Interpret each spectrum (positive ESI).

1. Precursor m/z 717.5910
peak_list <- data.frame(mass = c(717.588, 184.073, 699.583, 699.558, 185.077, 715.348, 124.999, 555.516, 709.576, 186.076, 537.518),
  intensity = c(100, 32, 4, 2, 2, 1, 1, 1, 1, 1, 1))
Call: Level 3: SM 35:1;O2 | C40H81N2O6P | [M+H]+. Only the total of carbons and double bonds is known. RT 5.7 min.
Annotated peaks: 184.073 = C5H15NO4P+ | 699.583 = C40H80N2O5P+ (loss of H2O) | 717.588 = C40H82N2O6P+ precursor

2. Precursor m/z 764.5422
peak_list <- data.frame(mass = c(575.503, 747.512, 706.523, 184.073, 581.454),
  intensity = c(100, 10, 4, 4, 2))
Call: PG 34:2, C40H75O10P, [M+NH4]+; phosphatidylglycerol (or its isomer BMP) by its class-specific fragments. RT 5.5 min.
Annotated peaks: 575.503 = C37H67O4+ | 747.512 = C40H76O10P+ (loss of NH3)

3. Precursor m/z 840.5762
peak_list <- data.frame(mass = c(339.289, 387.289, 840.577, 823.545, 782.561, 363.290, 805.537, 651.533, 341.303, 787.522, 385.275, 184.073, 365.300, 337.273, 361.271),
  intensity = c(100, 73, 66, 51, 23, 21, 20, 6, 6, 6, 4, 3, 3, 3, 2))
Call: Ion C46H83NO10P+, likely [M+NH4]+ of C46H79O10P; structure open. Confidence 0.99. RT 5.7 min.
Annotated peaks: 339.289 = C21H39O3+ | 341.303 = C21H41O3+ | 363.290 = C23H39O3+ | 385.275 = C25H37O3+ | 387.289 = C25H39O3+ | 787.522 = C46H76O8P+ (loss of 2 H2O + NH3) | 805.537 = C46H78O9P+ (loss of H2O + NH3) | 823.545 = C46H80O10P+ (loss of NH3) | 840.577 = C46H83NO10P+ precursor

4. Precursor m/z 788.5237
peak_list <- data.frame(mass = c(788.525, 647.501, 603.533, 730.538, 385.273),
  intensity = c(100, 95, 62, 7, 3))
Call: [M+H]+ of PE 40:8, C45H74NO8P (rule-based lipid annotation). RT 5.9 min.
Annotated peaks: 603.533 = C39H71O4+ | 788.525 = C45H75NO8P+ precursor

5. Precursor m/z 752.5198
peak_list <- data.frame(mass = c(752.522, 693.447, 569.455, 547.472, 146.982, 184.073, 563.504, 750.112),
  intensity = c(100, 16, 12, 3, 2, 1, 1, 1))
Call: Ion C40H76NNaO8P+, likely [M+Na]+ of C40H76NO8P; structure open. Confidence 0.98. RT 5.6 min.
Annotated peaks: 146.982 = C2H5NaO4P+ | 693.447 = C37H67NaO8P+ (loss of C3H9N) | 752.522 = C40H76NNaO8P+ precursor

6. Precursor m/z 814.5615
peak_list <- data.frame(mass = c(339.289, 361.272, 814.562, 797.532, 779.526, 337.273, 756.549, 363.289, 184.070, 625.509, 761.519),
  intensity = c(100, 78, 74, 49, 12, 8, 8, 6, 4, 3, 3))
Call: Ion C44H81NO10P+, likely [M+NH4]+ of C44H77O10P; structure open. Confidence 0.99. RT 5.4 min.
Annotated peaks: 337.273 = C21H37O3+ | 339.289 = C21H39O3+ | 361.272 = C23H37O3+ | 363.289 = C23H39O3+ | 756.549 = C42H79NO8P+ (loss of C2H2O2) | 779.526 = C44H76O9P+ (loss of H2O + NH3) | 797.532 = C44H78O10P+ (loss of NH3) | 814.562 = C44H81NO10P+ precursor

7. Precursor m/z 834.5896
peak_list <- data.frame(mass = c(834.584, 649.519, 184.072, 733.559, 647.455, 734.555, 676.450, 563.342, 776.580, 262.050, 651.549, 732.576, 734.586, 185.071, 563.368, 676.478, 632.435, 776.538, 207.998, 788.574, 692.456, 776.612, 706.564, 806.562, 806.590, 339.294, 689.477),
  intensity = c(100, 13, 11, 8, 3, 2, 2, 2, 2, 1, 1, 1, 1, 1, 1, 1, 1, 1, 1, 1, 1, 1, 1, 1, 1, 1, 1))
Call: Unknown. RT 5.9 min.

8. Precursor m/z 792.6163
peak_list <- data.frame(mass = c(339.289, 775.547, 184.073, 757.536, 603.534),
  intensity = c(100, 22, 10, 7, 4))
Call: No annotation. RT 5.7 min.

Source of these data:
Sample origin: Homo sapiens
Genotype: non-targeting shRNA control
Method: positive mode QTOF lipidomics
Material: cultured hepatoma cells
Time: 24 h
Medium: delipidated serum DMEM
Treatment: oleic acid 200 uM
Strain: HuH-7 Lok
Dataset: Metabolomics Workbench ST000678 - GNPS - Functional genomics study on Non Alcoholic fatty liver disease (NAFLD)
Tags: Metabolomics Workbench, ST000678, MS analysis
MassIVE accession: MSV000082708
